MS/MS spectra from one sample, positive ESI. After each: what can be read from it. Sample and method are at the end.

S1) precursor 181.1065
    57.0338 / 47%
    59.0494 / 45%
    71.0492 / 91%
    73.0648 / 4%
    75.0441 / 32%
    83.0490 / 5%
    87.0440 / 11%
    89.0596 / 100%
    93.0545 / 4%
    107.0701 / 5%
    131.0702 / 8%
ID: Likely formula C7H16O5 ([M+H]+, ion C7H17O5+). Class: Glycerolipids. RT = 116 s.
Ranked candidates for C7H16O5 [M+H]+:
- 3-(2-hydroxy-3-methoxypropoxy)propane-1,2-diol, COCC(O)COCC(O)CO, p=16%
- 3-[(2S)-3-hydroxy-2-methoxypropoxy]propane-1,2-diol, COC(CO)COCC(O)CO, p=12%
- COCC(CO)OC(CO)CO (in silico), p=5%
- 2-(2-hydroxy-3-methoxypropoxy)propane-1,3-diol, COCC(O)COC(CO)CO, p=4%
- other, p=63%
Peaks:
- 57.0338 C3H5O+
- 59.0494 C3H7O+
- 71.0492 C4H7O+
- 75.0441 C3H7O2+
- 83.0490 C5H7O+
- 87.0440 C4H7O2+
- 89.0596 C4H9O2+
- 93.0545 C3H9O3+
- 107.0701 C4H11O3+
- 131.0702 C6H11O3+

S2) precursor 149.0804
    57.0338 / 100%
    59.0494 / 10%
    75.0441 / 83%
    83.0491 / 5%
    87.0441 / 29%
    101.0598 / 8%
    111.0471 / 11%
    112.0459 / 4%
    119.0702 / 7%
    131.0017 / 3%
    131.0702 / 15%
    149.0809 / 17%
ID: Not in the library, but it fragments like Ethylene glycol diglycidyl ether (C(COCC1CO1)OCC1CO1) offset by -26.0157 = -C2H2. Likely C6H12O4, observed as [M+H]+. Probably C2H2 fewer; the site is not known. The link is tentative. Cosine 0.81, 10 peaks. RT = 116 s.
Peaks:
- 57.0338 C3H5O+
- 59.0494 C3H7O+
- 75.0441 C3H7O2+
- 83.0491 C5H7O+
- 87.0441 C4H7O2+
- 101.0598 C5H9O2+
- 119.0702 C5H11O3+
- 131.0702 C6H11O3+
- 149.0809 C6H13O4+ (precursor)

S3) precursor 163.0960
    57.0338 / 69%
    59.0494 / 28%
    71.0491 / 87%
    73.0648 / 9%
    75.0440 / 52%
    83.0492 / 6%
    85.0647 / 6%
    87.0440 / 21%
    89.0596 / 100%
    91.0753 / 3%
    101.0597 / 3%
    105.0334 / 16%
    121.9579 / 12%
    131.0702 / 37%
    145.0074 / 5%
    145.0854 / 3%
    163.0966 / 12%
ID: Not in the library, but it fragments like Ethylene glycol diglycidyl ether (C(COCC1CO1)OCC1CO1) offset by -12.0000 = -C. Ion C7H15O4+, neutral C7H14O4. The scaffold is a hypothesis. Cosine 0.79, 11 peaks. RT = 117 s.
Peaks:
- 57.0338 C3H5O+
- 59.0494 C3H7O+
- 71.0491 C4H7O+
- 73.0648 C4H9O+
- 75.0440 C3H7O2+
- 83.0492 C5H7O+
- 87.0440 C4H7O2+
- 89.0596 C4H9O2+
- 91.0753 C4H11O2+
- 101.0597 C5H9O2+
- 131.0702 C6H11O3+
- 163.0966 C7H15O4+ (precursor)

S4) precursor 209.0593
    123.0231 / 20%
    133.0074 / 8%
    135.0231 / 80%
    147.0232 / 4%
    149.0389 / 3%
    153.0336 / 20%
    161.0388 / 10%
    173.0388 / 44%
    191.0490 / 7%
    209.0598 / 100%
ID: The ion is best explained as C14H9O2+. RT = 118 s

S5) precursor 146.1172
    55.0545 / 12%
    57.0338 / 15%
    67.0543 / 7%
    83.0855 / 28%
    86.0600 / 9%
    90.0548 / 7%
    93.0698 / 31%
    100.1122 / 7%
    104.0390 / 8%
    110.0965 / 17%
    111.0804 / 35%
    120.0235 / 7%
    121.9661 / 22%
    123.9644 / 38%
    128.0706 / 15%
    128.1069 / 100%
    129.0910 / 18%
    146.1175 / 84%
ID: Ion formula C7H16NO2+; adduct and structure open. RT = 119 s.
Peaks:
- 55.0545 C4H7+
- 57.0338 C3H5O+
- 67.0543 C5H7+
- 83.0855 C6H11+
- 86.0600 C4H8NO+
- 90.0548 C3H8NO2+
- 93.0698 C7H9+
- 100.1122 C6H14N+
- 110.0965 C7H12N+
- 111.0804 C7H11O+
- 128.1069 C7H14NO+
- 129.0910 C7H13O2+
- 146.1175 C7H16NO2+ (precursor)

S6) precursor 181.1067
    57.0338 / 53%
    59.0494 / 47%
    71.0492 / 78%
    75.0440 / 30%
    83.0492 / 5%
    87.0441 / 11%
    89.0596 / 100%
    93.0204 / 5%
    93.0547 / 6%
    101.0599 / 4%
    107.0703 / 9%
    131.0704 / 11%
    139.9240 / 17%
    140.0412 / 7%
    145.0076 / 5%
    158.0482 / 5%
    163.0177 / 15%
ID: Likely formula C7H16O5 ([M+H]+, ion C7H17O5+). Class: Glycerolipids. RT = 121 s.
Ranked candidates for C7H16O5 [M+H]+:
- 3-(2-hydroxy-3-methoxypropoxy)propane-1,2-diol, COCC(O)COCC(O)CO, p=16%
- 3-[(2S)-3-hydroxy-2-methoxypropoxy]propane-1,2-diol, COC(CO)COCC(O)CO, p=12%
- COCC(CO)OC(CO)CO (in silico), p=5%
- 2-(2-hydroxy-3-methoxypropoxy)propane-1,3-diol, COCC(O)COC(CO)CO, p=4%
- other, p=63%
Peaks:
- 57.0338 C3H5O+
- 59.0494 C3H7O+
- 71.0492 C4H7O+
- 75.0440 C3H7O2+
- 83.0492 C5H7O+
- 87.0441 C4H7O2+
- 89.0596 C4H9O2+
- 93.0547 C3H9O3+
- 107.0703 C4H11O3+
- 131.0704 C6H11O3+

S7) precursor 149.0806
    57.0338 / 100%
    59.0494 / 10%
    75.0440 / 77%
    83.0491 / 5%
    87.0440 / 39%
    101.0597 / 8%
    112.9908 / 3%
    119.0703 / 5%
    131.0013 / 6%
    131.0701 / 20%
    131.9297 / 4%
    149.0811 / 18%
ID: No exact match. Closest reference: Ethylene glycol diglycidyl ether, C(COCC1CO1)OCC1CO1 ([M+H]+ 175.0965), shifted by -26.0157 (-C2H2). Formula C6H12O4, [M+H]+. The scaffold is a hypothesis. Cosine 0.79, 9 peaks. RT = 122 s.
Peaks:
- 57.0338 C3H5O+
- 59.0494 C3H7O+
- 75.0440 C3H7O2+
- 83.0491 C5H7O+
- 87.0440 C4H7O2+
- 101.0597 C5H9O2+
- 119.0703 C5H11O3+
- 131.0701 C6H11O3+
- 149.0811 C6H13O4+ (precursor)

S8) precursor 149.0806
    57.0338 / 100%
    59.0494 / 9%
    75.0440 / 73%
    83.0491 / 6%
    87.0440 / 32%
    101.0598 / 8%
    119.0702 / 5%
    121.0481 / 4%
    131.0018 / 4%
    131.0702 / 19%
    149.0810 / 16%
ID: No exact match. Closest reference: Ethylene glycol diglycidyl ether, C(COCC1CO1)OCC1CO1 ([M+H]+ 175.0965), shifted by -26.0157 (-C2H2). That gives C6H12O4 ([M+H]+). Reads as C2H2 fewer. The scaffold is a hypothesis. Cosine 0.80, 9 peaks. RT = 128 s.
Peaks:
- 57.0338 C3H5O+
- 59.0494 C3H7O+
- 75.0440 C3H7O2+
- 83.0491 C5H7O+
- 87.0440 C4H7O2+
- 101.0598 C5H9O2+
- 119.0702 C5H11O3+
- 131.0702 C6H11O3+
- 149.0810 C6H13O4+ (precursor)

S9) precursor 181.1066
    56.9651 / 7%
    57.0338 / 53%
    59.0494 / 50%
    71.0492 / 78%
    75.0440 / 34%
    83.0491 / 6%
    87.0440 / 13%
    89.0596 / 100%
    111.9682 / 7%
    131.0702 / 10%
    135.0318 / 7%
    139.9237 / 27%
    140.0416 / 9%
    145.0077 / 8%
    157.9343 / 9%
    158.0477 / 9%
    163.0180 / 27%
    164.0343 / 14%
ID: Likely formula C7H16O5 ([M+H]+, ion C7H17O5+). Class: Glycerolipids. RT = 128 s.
Ranked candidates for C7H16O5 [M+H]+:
- 3-(2-hydroxy-3-methoxypropoxy)propane-1,2-diol, COCC(O)COCC(O)CO, p=16%
- 3-[(2S)-3-hydroxy-2-methoxypropoxy]propane-1,2-diol, COC(CO)COCC(O)CO, p=12%
- COCC(CO)OC(CO)CO (in silico), p=5%
- 2-(2-hydroxy-3-methoxypropoxy)propane-1,3-diol, COCC(O)COC(CO)CO, p=4%
- other, p=63%
Peaks:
- 57.0338 C3H5O+
- 59.0494 C3H7O+
- 71.0492 C4H7O+
- 75.0440 C3H7O2+
- 83.0491 C5H7O+
- 87.0440 C4H7O2+
- 89.0596 C4H9O2+
- 131.0702 C6H11O3+

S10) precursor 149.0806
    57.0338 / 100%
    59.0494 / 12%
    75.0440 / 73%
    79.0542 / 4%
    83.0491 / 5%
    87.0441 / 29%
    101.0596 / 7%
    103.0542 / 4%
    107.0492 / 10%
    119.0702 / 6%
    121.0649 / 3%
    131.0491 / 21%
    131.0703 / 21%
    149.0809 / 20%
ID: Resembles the [M+H]+ spectrum of Ethylene glycol diglycidyl ether (C(COCC1CO1)OCC1CO1, m/z 175.0965); the precursor differs by -C2H2. Ion C6H13O4+, neutral C6H12O4. The link is tentative. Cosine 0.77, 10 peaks. RT = 133 s.
Peaks:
- 57.0338 C3H5O+
- 59.0494 C3H7O+
- 75.0440 C3H7O2+
- 83.0491 C5H7O+
- 87.0441 C4H7O2+
- 101.0596 C5H9O2+
- 119.0702 C5H11O3+
- 131.0703 C6H11O3+
- 149.0809 C6H13O4+ (precursor)

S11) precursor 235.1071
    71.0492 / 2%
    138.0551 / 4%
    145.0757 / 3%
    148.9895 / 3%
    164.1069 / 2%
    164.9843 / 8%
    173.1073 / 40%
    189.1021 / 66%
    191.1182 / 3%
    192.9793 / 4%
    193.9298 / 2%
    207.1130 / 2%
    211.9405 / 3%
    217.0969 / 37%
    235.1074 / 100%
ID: Tentative composition C12H15N2O3+. RT = 133 s.
Peaks:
- 138.0551 C7H8NO2+
- 145.0757 C9H9N2+
- 173.1073 C11H13N2+
- 189.1021 C11H13N2O+
- 191.1182 C11H15N2O+
- 217.0969 C12H13N2O2+
- 235.1074 C12H15N2O3+ (precursor)

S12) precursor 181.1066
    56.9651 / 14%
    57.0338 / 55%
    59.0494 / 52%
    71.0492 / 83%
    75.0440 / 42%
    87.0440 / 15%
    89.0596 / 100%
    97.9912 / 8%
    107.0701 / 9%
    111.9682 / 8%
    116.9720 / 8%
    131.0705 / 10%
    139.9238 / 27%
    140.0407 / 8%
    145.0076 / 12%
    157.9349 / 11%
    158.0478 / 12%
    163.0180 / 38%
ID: Likely formula C7H16O5 ([M+H]+, ion C7H17O5+). Class: Glycerolipids. RT = 134 s.
Ranked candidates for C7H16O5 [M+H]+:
- 3-(2-hydroxy-3-methoxypropoxy)propane-1,2-diol, COCC(O)COCC(O)CO, p=16%
- 3-[(2S)-3-hydroxy-2-methoxypropoxy]propane-1,2-diol, COC(CO)COCC(O)CO, p=12%
- COCC(CO)OC(CO)CO (in silico), p=5%
- 2-(2-hydroxy-3-methoxypropoxy)propane-1,3-diol, COCC(O)COC(CO)CO, p=4%
- other, p=63%
Peaks:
- 57.0338 C3H5O+
- 59.0494 C3H7O+
- 71.0492 C4H7O+
- 75.0440 C3H7O2+
- 87.0440 C4H7O2+
- 89.0596 C4H9O2+
- 107.0701 C4H11O3+
- 131.0705 C6H11O3+

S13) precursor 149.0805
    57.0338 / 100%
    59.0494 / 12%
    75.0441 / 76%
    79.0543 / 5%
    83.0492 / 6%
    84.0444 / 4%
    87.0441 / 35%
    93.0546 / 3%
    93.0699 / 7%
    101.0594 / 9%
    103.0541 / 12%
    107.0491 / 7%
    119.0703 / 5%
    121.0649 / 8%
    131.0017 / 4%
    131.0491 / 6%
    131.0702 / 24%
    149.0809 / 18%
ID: Ion formula C6H13O4+; adduct and structure open. RT = 138 s.
Peaks:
- 57.0338 C3H5O+
- 59.0494 C3H7O+
- 75.0441 C3H7O2+
- 83.0492 C5H7O+
- 87.0441 C4H7O2+
- 101.0594 C5H9O2+
- 119.0703 C5H11O3+
- 131.0702 C6H11O3+
- 149.0809 C6H13O4+ (precursor)

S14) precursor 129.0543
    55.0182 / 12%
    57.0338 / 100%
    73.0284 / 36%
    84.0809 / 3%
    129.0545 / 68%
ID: Ion formula C6H9O3+; adduct and structure open. RT = 143 s.
Peaks:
- 55.0182 C3H3O+
- 57.0338 C3H5O+
- 73.0284 C3H5O2+
- 129.0545 C6H9O3+ (precursor)

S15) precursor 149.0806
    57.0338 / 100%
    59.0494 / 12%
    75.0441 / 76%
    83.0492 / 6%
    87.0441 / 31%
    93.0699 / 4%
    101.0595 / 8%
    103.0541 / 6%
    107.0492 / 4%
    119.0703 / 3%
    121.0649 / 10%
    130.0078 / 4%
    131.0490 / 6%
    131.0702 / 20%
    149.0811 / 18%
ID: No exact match. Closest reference: Ethylene glycol diglycidyl ether, C(COCC1CO1)OCC1CO1 ([M+H]+ 175.0965), shifted by -26.0157 (-C2H2). So [M+H]+ of C6H12O4. The link is tentative. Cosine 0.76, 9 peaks. RT = 143 s.
Peaks:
- 57.0338 C3H5O+
- 59.0494 C3H7O+
- 75.0441 C3H7O2+
- 83.0492 C5H7O+
- 87.0441 C4H7O2+
- 101.0595 C5H9O2+
- 119.0703 C5H11O3+
- 131.0702 C6H11O3+
- 149.0811 C6H13O4+ (precursor)

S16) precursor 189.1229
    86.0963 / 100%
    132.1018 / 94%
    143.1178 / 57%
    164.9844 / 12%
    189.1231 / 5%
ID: Likely formula C8H16N2O3 ([M+H]+, ion C8H17N2O3+). RT = 146 s.
Ranked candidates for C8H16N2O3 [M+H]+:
- Gly-Ile, CCC(C)C(NC(=O)CN)C(=O)O, p=15%
- Gly-Leu, CC(C)CC(NC(=O)CN)C(=O)O, p=12%
- other, p=73%
Peaks:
- 86.0963 C5H12N+
- 132.1018 C6H14NO2+
- 143.1178 C7H15N2O+
- 189.1231 C8H17N2O3+ (precursor)

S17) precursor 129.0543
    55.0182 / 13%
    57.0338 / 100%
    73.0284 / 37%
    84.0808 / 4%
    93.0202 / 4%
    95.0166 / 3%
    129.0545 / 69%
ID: Ion formula C6H9O3+; adduct and structure open. RT = 149 s.
Peaks:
- 55.0182 C3H3O+
- 57.0338 C3H5O+
- 73.0284 C3H5O2+
- 129.0545 C6H9O3+ (precursor)

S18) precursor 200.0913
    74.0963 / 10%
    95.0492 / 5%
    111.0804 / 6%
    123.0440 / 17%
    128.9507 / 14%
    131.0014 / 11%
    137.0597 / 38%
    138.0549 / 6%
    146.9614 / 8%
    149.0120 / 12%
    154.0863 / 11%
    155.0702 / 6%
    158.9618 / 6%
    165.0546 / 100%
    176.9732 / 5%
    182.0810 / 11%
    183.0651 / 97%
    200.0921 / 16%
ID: Tentative composition C9H14NO4+. RT = 152 s.
Peaks:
- 95.0492 C6H7O+
- 111.0804 C7H11O+
- 123.0440 C7H7O2+
- 137.0597 C8H9O2+
- 138.0549 C7H8NO2+
- 154.0863 C8H12NO2+
- 155.0702 C8H11O3+
- 165.0546 C9H9O3+
- 182.0810 C9H12NO3+
- 183.0651 C9H11O4+
- 200.0921 C9H14NO4+ (precursor)

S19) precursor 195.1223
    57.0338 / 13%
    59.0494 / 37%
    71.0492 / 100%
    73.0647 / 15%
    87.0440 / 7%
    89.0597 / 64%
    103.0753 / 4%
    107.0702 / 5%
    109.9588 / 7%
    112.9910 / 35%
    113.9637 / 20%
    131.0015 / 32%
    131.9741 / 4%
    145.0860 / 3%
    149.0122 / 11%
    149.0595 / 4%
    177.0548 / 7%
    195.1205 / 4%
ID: Likely formula C8H18O5 ([M+H]+, ion C8H19O5+). RT = 154 s.
Ranked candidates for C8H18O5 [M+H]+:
- 3-(2,3-dimethoxypropoxy)propane-1,2-diol, COCC(COCC(O)CO)OC, p=14%
- 3-(3-hydroxy-2-methoxypropoxy)-2-methoxypropan-1-ol, COC(CO)COCC(CO)OC, p=5%
- 1-(2-hydroxy-3-methoxypropoxy)-3-methoxypropan-2-ol, COCC(O)COCC(O)COC, p=4%
- 2-(1-hydroxy-3-methoxypropan-2-yl)oxy-3-methoxypropan-1-ol, COCC(CO)OC(CO)COC, p=3%
- 3-(1,3-dimethoxypropan-2-yloxy)propane-1,2-diol, COCC(COC)OCC(O)CO, p=3%
- other, p=71%
Peaks:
- 57.0338 C3H5O+
- 59.0494 C3H7O+
- 71.0492 C4H7O+
- 73.0647 C4H9O+
- 87.0440 C4H7O2+
- 89.0597 C4H9O2+
- 107.0702 C4H11O3+
- 195.1205 C8H19O5+ (precursor)

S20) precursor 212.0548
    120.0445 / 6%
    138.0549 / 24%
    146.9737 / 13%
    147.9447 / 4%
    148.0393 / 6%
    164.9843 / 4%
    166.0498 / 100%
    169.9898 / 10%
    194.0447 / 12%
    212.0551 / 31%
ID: Tentative composition C9H10NO5+. RT = 156 s.
Ranked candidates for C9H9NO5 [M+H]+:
- Betalamic acid, O=CC=C1C=C(C(=O)O)NC(C(=O)O)C1, p=16%
- O=CC(C(=O)O)=C1C=CNC(C(=O)O)C1, p=12%
- O=C(O)C(=O)C=CC1=CNC(C(=O)O)C1, p=12%
- other, p=60%
Peaks:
- 120.0445 C7H6NO+
- 138.0549 C7H8NO2+
- 148.0393 C8H6NO2+
- 166.0498 C8H8NO3+
- 194.0447 C9H8NO4+
- 212.0551 C9H10NO5+ (precursor)

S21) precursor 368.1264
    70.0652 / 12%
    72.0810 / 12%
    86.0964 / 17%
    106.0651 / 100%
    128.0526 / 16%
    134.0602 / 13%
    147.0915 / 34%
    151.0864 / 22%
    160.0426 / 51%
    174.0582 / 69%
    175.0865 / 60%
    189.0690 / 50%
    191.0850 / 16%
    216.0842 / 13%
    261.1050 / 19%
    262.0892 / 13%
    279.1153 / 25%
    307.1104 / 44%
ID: Likely formula C16H21N3O5S ([M+H]+, ion C16H22N3O5S+). Class: Carboxylic acids and derivatives. RT = 157 s.
Ranked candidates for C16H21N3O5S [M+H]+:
- CC1(C)SC(C(NC(=O)C(N)c2ccccc2)C(=O)O)NC1C(=O)O, p=48%
- other, p=52%
Peaks:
- 70.0652 C4H8N+
- 72.0810 C4H10N+
- 86.0964 C5H12N+
- 106.0651 C7H8N+
- 128.0526 C6H10NS+
- 134.0602 C8H8NO+
- 147.0915 C9H11N2+
- 151.0864 C8H11N2O+
- 160.0426 C6H10NO2S+
- 174.0582 C7H12NO2S+
- 175.0865 C10H11N2O+
- 216.0842 C13H14NS+
- 261.1050 C14H17N2OS+
- 262.0892 C14H16NO2S+
- 279.1153 C14H19N2O2S+
- 307.1104 C15H19N2O3S+

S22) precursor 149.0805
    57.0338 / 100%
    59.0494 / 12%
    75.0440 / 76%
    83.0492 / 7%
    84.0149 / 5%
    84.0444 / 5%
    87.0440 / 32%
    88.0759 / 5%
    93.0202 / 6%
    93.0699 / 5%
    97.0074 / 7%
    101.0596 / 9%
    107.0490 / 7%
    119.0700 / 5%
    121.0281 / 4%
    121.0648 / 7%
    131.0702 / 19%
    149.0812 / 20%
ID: Ion formula C6H13O4+; adduct and structure open. RT = 159 s.
Peaks:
- 57.0338 C3H5O+
- 59.0494 C3H7O+
- 75.0440 C3H7O2+
- 83.0492 C5H7O+
- 87.0440 C4H7O2+
- 101.0596 C5H9O2+
- 119.0700 C5H11O3+
- 131.0702 C6H11O3+
- 149.0812 C6H13O4+ (precursor)

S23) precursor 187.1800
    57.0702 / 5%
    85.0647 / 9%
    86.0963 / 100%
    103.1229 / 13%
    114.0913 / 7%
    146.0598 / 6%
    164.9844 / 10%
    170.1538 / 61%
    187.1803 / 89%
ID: Likely formula C10H22N2O ([M+H]+, ion C10H23N2O+). Class: Carboximidic acids and derivatives. RT = 162 s.
Peaks:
- 57.0702 C4H9+
- 85.0647 C5H9O+
- 86.0963 C5H12N+
- 103.1229 C5H15N2+
- 114.0913 C6H12NO+
- 170.1538 C10H20NO+
- 187.1803 C10H23N2O+ (precursor)

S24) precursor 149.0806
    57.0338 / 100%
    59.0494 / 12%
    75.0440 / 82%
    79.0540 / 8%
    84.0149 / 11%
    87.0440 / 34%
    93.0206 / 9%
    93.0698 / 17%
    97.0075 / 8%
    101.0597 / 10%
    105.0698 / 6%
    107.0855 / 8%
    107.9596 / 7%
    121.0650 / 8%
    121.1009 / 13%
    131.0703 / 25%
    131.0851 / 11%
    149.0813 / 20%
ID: Ion formula C6H13O4+; adduct and structure open. RT = 165 s.
Peaks:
- 57.0338 C3H5O+
- 59.0494 C3H7O+
- 75.0440 C3H7O2+
- 87.0440 C4H7O2+
- 101.0597 C5H9O2+
- 131.0703 C6H11O3+
- 149.0813 C6H13O4+ (precursor)

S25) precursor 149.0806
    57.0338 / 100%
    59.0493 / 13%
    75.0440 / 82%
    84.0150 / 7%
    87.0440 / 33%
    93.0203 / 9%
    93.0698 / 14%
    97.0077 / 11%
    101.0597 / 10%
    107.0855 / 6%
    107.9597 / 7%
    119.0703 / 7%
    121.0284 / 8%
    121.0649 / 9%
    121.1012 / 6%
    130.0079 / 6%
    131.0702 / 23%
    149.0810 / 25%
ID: Ion formula C6H13O4+; adduct and structure open. RT = 170 s.
Peaks:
- 57.0338 C3H5O+
- 59.0493 C3H7O+
- 75.0440 C3H7O2+
- 87.0440 C4H7O2+
- 101.0597 C5H9O2+
- 119.0703 C5H11O3+
- 131.0702 C6H11O3+
- 149.0810 C6H13O4+ (precursor)

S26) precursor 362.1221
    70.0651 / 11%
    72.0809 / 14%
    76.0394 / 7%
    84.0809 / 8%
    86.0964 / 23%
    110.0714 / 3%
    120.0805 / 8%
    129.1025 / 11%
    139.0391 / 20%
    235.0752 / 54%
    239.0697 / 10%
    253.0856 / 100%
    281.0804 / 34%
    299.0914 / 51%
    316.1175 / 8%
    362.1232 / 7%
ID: Ion formula C18H20NO7+; adduct and structure open. RT = 172 s.
Peaks:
- 70.0651 C4H8N+
- 72.0809 C4H10N+
- 76.0394 C2H6NO2+
- 84.0809 C5H10N+
- 86.0964 C5H12N+
- 120.0805 C8H10N+
- 139.0391 C7H7O3+
- 235.0752 C16H11O2+
- 239.0697 C15H11O3+
- 253.0856 C16H13O3+
- 281.0804 C17H13O4+
- 299.0914 C17H15O5+
- 316.1175 C17H18NO5+
- 362.1232 C18H20NO7+ (precursor)

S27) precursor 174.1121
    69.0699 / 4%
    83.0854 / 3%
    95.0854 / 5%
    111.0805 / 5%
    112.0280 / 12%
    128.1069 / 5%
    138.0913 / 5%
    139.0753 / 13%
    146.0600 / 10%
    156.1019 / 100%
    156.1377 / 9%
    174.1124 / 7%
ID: Ion formula C8H16NO3+; adduct and structure open. RT = 174 s.
Peaks:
- 95.0854 C7H11+
- 111.0805 C7H11O+
- 128.1069 C7H14NO+
- 138.0913 C8H12NO+
- 139.0753 C8H11O2+
- 156.1019 C8H14NO2+
- 174.1124 C8H16NO3+ (precursor)

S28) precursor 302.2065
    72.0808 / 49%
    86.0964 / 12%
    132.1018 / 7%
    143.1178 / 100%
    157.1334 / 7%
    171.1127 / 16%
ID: Likely formula C14H27N3O4 ([M+H]+, ion C14H28N3O4+). RT = 179 s.
Ranked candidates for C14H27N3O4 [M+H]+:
- Ala-Val-Ile, CCC(C)C(NC(=O)C(NC(=O)C(C)N)C(C)C)C(=O)O, p=18%
- Ala-Val-Leu, CC(C)CC(NC(=O)C(NC(=O)C(C)N)C(C)C)C(=O)O, p=12%
- other, p=70%
Peaks:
- 72.0808 C4H10N+
- 86.0964 C5H12N+
- 132.1018 C6H14NO2+
- 143.1178 C7H15N2O+
- 157.1334 C8H17N2O+
- 171.1127 C8H15N2O2+

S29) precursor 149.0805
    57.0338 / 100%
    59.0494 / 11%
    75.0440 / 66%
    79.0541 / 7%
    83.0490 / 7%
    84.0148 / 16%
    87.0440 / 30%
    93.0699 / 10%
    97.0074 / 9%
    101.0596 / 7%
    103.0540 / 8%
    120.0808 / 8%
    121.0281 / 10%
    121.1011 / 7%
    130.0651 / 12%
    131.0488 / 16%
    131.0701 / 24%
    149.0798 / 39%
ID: Ion formula C6H13O4+; adduct and structure open. RT = 181 s.
Peaks:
- 57.0338 C3H5O+
- 59.0494 C3H7O+
- 75.0440 C3H7O2+
- 83.0490 C5H7O+
- 87.0440 C4H7O2+
- 101.0596 C5H9O2+
- 131.0701 C6H11O3+
- 149.0798 C6H13O4+ (precursor)

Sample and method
Organism or sample type: Mandrillus sphinx
Mass spectrometer: Q Exactive
Study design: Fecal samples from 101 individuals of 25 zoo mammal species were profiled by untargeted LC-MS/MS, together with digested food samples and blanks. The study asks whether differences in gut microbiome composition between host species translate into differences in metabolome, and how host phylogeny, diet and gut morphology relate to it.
Method: LC-MS/MS, Q Exactive, DDA
Material: feces
Extract: 50% methanol
Title: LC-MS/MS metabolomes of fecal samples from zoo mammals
Tags: Feces
